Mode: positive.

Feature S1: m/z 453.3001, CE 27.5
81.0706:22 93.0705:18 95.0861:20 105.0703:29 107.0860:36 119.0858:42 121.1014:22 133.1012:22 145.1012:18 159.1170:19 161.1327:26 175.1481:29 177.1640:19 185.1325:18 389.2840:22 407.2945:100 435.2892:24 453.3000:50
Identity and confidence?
The ion is C29H41O4+.
Fragment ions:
81.0706 C6H9+
93.0705 C7H9+
95.0861 C7H11+
105.0703 C8H9+
107.0860 C8H11+
119.0858 C9H11+
121.1014 C9H13+
133.1012 C10H13+
145.1012 C11H13+
159.1170 C12H15+
161.1327 C12H17+
175.1481 C13H19+
177.1640 C13H21+
185.1325 C14H17+
389.2840 C28H37O+ (loss of CH2O2 + H2O)
407.2945 C28H39O2+ (loss of CH2O2)
435.2892 C29H39O3+ (loss of H2O)
453.3000 C29H41O4+ precursor

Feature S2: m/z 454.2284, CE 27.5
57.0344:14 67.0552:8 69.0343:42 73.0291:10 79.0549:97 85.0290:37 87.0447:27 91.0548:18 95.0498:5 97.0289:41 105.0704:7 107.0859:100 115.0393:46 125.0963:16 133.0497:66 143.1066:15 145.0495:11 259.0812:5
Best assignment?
Ion C19H36NO11+, likely [M+NH4]+ of C19H32O11; structure open.
Fragment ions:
57.0344 C3H5O+
67.0552 C5H7+
69.0343 C4H5O+
73.0291 C3H5O2+
79.0549 C6H7+
85.0290 C4H5O2+
87.0447 C4H7O2+
91.0548 C7H7+
95.0498 C6H7O+
97.0289 C5H5O2+
105.0704 C8H9+
107.0859 C8H11+
115.0393 C5H7O3+
125.0963 C8H13O+
133.0497 C5H9O4+
143.1066 C8H15O2+
145.0495 C6H9O4+

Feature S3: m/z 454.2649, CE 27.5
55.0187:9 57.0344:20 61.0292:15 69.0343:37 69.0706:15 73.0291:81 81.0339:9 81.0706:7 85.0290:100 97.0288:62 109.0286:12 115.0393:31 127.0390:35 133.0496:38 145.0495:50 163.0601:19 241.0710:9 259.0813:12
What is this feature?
Ion C20H40NO10+, likely [M+NH4]+ of C20H36O10; structure open. Likely class: Fatty Acyls.
Fragment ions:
55.0187 C3H3O+
57.0344 C3H5O+
61.0292 C2H5O2+
69.0343 C4H5O+
69.0706 C5H9+
73.0291 C3H5O2+
81.0339 C5H5O+
81.0706 C6H9+
85.0290 C4H5O2+
97.0288 C5H5O2+
109.0286 C6H5O2+
115.0393 C5H7O3+
127.0390 C6H7O3+
133.0496 C5H9O4+
145.0495 C6H9O4+
163.0601 C6H11O5+
241.0710 C11H13O6+

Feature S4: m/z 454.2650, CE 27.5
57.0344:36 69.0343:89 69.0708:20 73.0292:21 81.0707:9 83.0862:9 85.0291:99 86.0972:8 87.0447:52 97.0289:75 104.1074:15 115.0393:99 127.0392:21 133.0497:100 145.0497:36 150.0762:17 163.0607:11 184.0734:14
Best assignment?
Ion C20H40NO10+, likely [M+NH4]+ of C20H36O10; structure open. Likely class: Fatty Acyls.
Fragment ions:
57.0344 C3H5O+
69.0343 C4H5O+
69.0708 C5H9+
73.0292 C3H5O2+
81.0707 C6H9+
83.0862 C6H11+
85.0291 C4H5O2+
87.0447 C4H7O2+
97.0289 C5H5O2+
115.0393 C5H7O3+
127.0392 C6H7O3+
133.0497 C5H9O4+
145.0497 C6H9O4+
150.0762 C5H12NO4+
163.0607 C6H11O5+
184.0734 C9H12O4+•

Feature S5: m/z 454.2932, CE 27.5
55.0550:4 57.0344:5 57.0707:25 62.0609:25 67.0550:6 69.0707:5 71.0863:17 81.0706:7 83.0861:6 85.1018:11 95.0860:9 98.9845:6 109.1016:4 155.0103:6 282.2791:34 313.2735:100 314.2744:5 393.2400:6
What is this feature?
[M+H]+ of LPE 16:0, C21H44NO7P (rule-based lipid annotation).
Fragment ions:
57.0344 C3H5O+
57.0707 C4H9+
62.0609 C2H8NO+
67.0550 C5H7+
69.0707 C5H9+
71.0863 C5H11+
81.0706 C6H9+
83.0861 C6H11+
85.1018 C6H13+
95.0860 C7H11+
98.9845 H4O4P+
155.0103 C3H8O5P+
282.2791 C18H36NO+ (loss of C3H9O6P)
313.2735 C19H37O3+ (loss of C2H8NO4P)
393.2400 C19H38O6P+ (loss of C2H7NO)

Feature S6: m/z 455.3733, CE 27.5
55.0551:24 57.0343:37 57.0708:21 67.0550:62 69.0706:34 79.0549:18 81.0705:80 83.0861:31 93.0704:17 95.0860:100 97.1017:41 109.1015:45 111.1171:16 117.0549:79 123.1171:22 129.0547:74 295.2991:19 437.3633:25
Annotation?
Formula only (level 4): C27H50O5, [M+H]+.
Fragment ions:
55.0551 C4H7+
57.0343 C3H5O+
57.0708 C4H9+
67.0550 C5H7+
69.0706 C5H9+
79.0549 C6H7+
81.0705 C6H9+
83.0861 C6H11+
93.0704 C7H9+
95.0860 C7H11+
97.1017 C7H13+
109.1015 C8H13+
111.1171 C8H15+
117.0549 C5H9O3+
123.1171 C9H15+
129.0547 C6H9O3+
437.3633 C27H49O4+ (loss of H2O)

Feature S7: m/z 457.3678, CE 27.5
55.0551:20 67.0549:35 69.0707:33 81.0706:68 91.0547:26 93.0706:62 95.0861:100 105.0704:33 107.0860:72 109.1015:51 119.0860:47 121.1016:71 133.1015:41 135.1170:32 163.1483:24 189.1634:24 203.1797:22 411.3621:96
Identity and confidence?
Ion C30H49O3+, likely [M+H]+ of C30H48O3; structure open. Likely class: Prenol lipids.
Ranked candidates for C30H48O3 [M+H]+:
Oleanolic acid, CC1(C)CCC2(C(=O)O)CCC3(C)C(=CCC4C5(C)CCC(O)C(C)(C)C5CCC43C)C2C1: 0.30
Ursolic acid, CC1CCC2(C(=O)O)CCC3(C)C(=CCC4C5(C)CCC(O)C(C)(C)C5CCC43C)C2C1C: 0.15
CC(C)=C1CCC2(C(=O)O)CCC3(C)C(CCC4C5(C)CCC(O)C(C)(C)C5CCC43C)C12: 0.08
28-oxoallobetulin, CC1(C)CCC23CCC4(C)C(CCC5C6(C)CCC(O)C(C)(C)C6CCC54C)C2C1OC3=O: 0.04
Maprounic acid, CC1(C)CCC2(C(=O)O)CC=C3C(C)(CCC4C3(C)CCC3C(C)(C)C(O)CCC43C)C2C1: 0.03
none of these: 0.40
Fragment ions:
55.0551 C4H7+
67.0549 C5H7+
69.0707 C5H9+
81.0706 C6H9+
91.0547 C7H7+
93.0706 C7H9+
95.0861 C7H11+
105.0704 C8H9+
107.0860 C8H11+
109.1015 C8H13+
119.0860 C9H11+
121.1016 C9H13+
133.1015 C10H13+
135.1170 C10H15+
163.1483 C12H19+
189.1634 C14H21+
203.1797 C15H23+
411.3621 C29H47O+ (loss of CH2O2)

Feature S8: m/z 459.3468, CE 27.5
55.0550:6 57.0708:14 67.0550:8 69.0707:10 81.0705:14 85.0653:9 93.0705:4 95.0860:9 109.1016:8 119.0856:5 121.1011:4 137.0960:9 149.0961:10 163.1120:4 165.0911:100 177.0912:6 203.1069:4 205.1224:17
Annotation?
The ion is C29H47O4+. Likely class: Prenol lipids.
Fragment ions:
55.0550 C4H7+
57.0708 C4H9+
67.0550 C5H7+
69.0707 C5H9+
81.0705 C6H9+
85.0653 C5H9O+
95.0860 C7H11+
109.1016 C8H13+
119.0856 C9H11+
121.1011 C9H13+
137.0960 C9H13O+
149.0961 C10H13O+
163.1120 C11H15O+
165.0911 C10H13O2+
177.0912 C11H13O2+
203.1069 C13H15O2+
205.1224 C13H17O2+

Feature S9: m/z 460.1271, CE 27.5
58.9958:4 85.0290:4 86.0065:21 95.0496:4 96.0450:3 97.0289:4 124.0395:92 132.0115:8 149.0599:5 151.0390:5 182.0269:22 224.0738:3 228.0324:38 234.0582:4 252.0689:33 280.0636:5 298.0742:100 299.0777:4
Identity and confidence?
The ion is C19H26NO10S+. Likely class: Carboxylic acids and derivatives.
Fragment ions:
86.0065 C3H4NS+
124.0395 C6H6NO2+
132.0115 C4H6NO2S+
149.0599 C9H9O2+
151.0390 C8H7O3+
182.0269 C8H8NO2S+
228.0324 C9H10NO4S+
234.0582 C12H12NO2S+
252.0689 C12H14NO3S+
280.0636 C13H14NO4S+ (loss of C6H12O6)
298.0742 C13H16NO5S+ (loss of C6H10O5)

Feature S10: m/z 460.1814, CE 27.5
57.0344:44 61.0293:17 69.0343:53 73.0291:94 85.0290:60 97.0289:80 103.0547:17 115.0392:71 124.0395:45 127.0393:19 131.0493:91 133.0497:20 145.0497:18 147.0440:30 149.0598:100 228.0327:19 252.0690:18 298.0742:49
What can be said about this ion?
The ion is C20H30NO11+.
Fragment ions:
57.0344 C3H5O+
61.0293 C2H5O2+
69.0343 C4H5O+
73.0291 C3H5O2+
85.0290 C4H5O2+
97.0289 C5H5O2+
103.0547 C8H7+
115.0392 C5H7O3+
127.0393 C6H7O3+
131.0493 C9H7O+
133.0497 C5H9O4+
145.0497 C6H9O4+
147.0440 C9H7O2+
149.0598 C9H9O2+

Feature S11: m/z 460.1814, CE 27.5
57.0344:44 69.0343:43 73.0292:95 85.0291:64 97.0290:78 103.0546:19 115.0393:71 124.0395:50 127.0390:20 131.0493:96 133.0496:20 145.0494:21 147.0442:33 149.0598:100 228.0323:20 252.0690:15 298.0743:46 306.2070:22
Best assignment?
The ion is C20H30NO11+.
Fragment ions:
57.0344 C3H5O+
69.0343 C4H5O+
73.0292 C3H5O2+
85.0291 C4H5O2+
97.0290 C5H5O2+
103.0546 C8H7+
115.0393 C5H7O3+
127.0390 C6H7O3+
131.0493 C9H7O+
133.0496 C5H9O4+
145.0494 C6H9O4+
147.0442 C9H7O2+
149.0598 C9H9O2+

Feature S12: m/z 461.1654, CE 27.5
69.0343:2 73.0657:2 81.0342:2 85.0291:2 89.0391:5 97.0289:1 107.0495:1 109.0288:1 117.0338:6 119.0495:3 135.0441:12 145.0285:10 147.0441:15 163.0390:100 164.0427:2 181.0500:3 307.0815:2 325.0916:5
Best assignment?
Ion C20H29O12+, likely [M+H]+ of C20H28O12; structure open. Likely class: Fatty Acyls.
Ranked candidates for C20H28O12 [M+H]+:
CC(O)(CO)C(O)COC1OC(COC(=O)C=Cc2ccc(O)c(O)c2)C(O)C(O)C1O: 0.11
CC(O)(COC1OC(COC(=O)C=Cc2ccc(O)c(O)c2)C(O)C(O)C1O)C(O)CO (in silico): 0.04
none of these: 0.85
Fragment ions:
89.0391 C7H5+
117.0338 C8H5O+
135.0441 C8H7O2+
145.0285 C9H5O2+
147.0441 C9H7O2+
163.0390 C9H7O3+
325.0916 C15H17O8+ (loss of C5H12O4)

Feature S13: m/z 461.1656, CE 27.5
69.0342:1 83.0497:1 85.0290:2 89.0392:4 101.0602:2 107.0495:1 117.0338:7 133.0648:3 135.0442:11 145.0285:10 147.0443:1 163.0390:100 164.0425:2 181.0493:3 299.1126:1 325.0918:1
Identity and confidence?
The ion is C20H29O12+. Likely class: Fatty Acyls.
Fragment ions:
117.0338 C8H5O+
135.0442 C8H7O2+
145.0285 C9H5O2+
163.0390 C9H7O3+

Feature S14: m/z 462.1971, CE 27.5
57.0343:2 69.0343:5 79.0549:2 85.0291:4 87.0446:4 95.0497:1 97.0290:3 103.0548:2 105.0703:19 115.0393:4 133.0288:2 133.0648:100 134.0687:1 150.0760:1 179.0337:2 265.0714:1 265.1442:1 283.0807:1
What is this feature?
Ion C20H32NO11+, likely [M+NH4]+ of C20H28O11; structure open. Likely class: Fatty Acyls.
Ranked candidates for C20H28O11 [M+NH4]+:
Oc1ccc(C=CCOC2OC(COC3OCC(O)C(O)C3O)C(O)C(O)C2O)cc1: 0.13
OCC1(O)COC(OCC2OC(OCC=Cc3ccc(O)cc3)C(O)C(O)C2O)C1O (in silico): 0.03
none of these: 0.84
Fragment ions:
69.0343 C4H5O+
105.0703 C8H9+
133.0648 C9H9O+

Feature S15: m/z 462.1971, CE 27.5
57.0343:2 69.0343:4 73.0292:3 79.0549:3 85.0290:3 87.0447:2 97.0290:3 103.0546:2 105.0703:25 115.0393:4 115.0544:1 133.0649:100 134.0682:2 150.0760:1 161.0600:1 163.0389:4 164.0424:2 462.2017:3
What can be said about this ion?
Ion C20H32NO11+, likely [M+NH4]+ of C20H28O11; structure open. Likely class: Fatty Acyls.
Ranked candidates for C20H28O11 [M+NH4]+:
Oc1ccc(C=CCOC2OC(COC3OCC(O)C(O)C3O)C(O)C(O)C2O)cc1: 0.13
OCC1(O)COC(OCC2OC(OCC=Cc3ccc(O)cc3)C(O)C(O)C2O)C1O (in silico): 0.03
none of these: 0.84
Fragment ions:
105.0703 C8H9+
133.0649 C9H9O+
462.2017 C20H32NO11+ precursor

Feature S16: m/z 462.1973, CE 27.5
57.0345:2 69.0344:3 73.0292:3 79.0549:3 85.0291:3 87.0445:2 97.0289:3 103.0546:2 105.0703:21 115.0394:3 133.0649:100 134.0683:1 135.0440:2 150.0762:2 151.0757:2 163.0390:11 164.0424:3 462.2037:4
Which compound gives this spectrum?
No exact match. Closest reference: Rosarin, OCC1OC(OCC2OC(OCC=Cc3ccccc3)C(O)C(O)C2O)C(O)C1O ([M+NH4]+ 446.2021), shifted by +15.9949 (+O). So [M+NH4]+ of C20H28O11. The link is tentative. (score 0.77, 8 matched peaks).
Fragment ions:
57.0345 C3H5O+
69.0344 C4H5O+
73.0292 C3H5O2+
85.0291 C4H5O2+
97.0289 C5H5O2+
133.0649 C9H9O+
150.0762 C5H12NO4+

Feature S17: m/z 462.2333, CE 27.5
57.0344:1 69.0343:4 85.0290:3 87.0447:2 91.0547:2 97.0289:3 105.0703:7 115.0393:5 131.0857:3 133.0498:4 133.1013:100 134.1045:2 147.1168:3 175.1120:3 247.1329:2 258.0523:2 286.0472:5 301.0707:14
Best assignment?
Ion C21H36NO10+, likely [M+NH4]+ of C21H32O10; structure open.
Ranked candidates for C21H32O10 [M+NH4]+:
CC(C)c1ccc(COC2OC(COC3OCC(O)(CO)C3O)C(O)C(O)C2O)cc1 (in silico): 0.15
CC(C)c1ccc(COC2OC(COC3OCC(O)C(O)C3O)C(O)C(O)C2O)cc1: 0.11
none of these: 0.74
Fragment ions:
105.0703 C8H9+
115.0393 C5H7O3+
133.1013 C10H13+

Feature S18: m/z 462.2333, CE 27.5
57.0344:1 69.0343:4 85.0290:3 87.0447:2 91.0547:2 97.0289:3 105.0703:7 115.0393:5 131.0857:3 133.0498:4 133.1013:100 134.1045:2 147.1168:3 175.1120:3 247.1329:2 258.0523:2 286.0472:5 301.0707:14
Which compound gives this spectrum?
Ion C21H36NO10+, likely [M+NH4]+ of C21H32O10; structure open.
Ranked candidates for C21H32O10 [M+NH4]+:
CC(C)c1ccc(COC2OC(COC3OCC(O)(CO)C3O)C(O)C(O)C2O)cc1 (in silico): 0.15
CC(C)c1ccc(COC2OC(COC3OCC(O)C(O)C3O)C(O)C(O)C2O)cc1: 0.11
none of these: 0.74
Fragment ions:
105.0703 C8H9+
115.0393 C5H7O3+
133.1013 C10H13+

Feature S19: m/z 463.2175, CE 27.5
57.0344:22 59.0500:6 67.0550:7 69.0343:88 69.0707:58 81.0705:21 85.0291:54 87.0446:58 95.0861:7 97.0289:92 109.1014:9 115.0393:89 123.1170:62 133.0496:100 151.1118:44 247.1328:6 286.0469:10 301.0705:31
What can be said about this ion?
The ion is C21H35O11+.
Fragment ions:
57.0344 C3H5O+
59.0500 C3H7O+
67.0550 C5H7+
69.0343 C4H5O+
69.0707 C5H9+
81.0705 C6H9+
85.0291 C4H5O2+
87.0446 C4H7O2+
95.0861 C7H11+
97.0289 C5H5O2+
109.1014 C8H13+
115.0393 C5H7O3+
123.1170 C9H15+
133.0496 C5H9O4+
151.1118 C10H15O+
247.1328 C15H19O3+

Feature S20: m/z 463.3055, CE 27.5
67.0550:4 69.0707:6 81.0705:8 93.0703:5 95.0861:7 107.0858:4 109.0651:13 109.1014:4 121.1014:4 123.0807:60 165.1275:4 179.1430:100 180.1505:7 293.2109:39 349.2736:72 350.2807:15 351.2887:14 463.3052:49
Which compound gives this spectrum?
Ion C27H43O6+, likely [M+H]+ of C27H42O6; structure open. Likely class: Fatty Acyls.
Ranked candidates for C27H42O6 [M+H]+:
CCCCCc1oc(CCCCCCCCCCC(=O)OCc2oc(=O)oc2C)c(C)c1C (in silico): 0.21
none of these: 0.79
Fragment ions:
69.0707 C5H9+
81.0705 C6H9+
93.0703 C7H9+
95.0861 C7H11+
107.0858 C8H11+
109.0651 C7H9O+
121.1014 C9H13+
123.0807 C8H11O+
165.1275 C11H17O+
179.1430 C12H19O+
293.2109 C18H29O3+ (loss of C9H14O3)
349.2736 C22H37O3+ (loss of C5H6O3)
463.3052 C27H43O6+ precursor
